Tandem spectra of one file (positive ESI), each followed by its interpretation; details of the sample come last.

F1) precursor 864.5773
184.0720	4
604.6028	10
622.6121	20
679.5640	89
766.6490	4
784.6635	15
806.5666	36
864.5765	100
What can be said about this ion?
Level 3: PS 42:6 | C48H82NO10P | [M+H]+. RT 6.4 min.
Peak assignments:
  864.5765 = precursor
  806.5666 = C46H81NO8P+
  604.6028 = C40H78NO2+

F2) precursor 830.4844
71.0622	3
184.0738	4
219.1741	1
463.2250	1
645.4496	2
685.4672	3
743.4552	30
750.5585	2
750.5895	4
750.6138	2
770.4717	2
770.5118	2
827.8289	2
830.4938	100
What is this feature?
Unassigned. RT 5.5 min.

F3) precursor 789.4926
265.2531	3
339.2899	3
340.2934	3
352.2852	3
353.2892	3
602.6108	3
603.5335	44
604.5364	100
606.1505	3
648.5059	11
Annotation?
No annotation. RT 6.0 min.

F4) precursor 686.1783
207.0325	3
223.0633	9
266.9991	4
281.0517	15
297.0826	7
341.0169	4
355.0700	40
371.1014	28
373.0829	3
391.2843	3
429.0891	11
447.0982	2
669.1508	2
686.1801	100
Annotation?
No confident match or formula. RT 6.2 min.

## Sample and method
Run type: pooled QC
Data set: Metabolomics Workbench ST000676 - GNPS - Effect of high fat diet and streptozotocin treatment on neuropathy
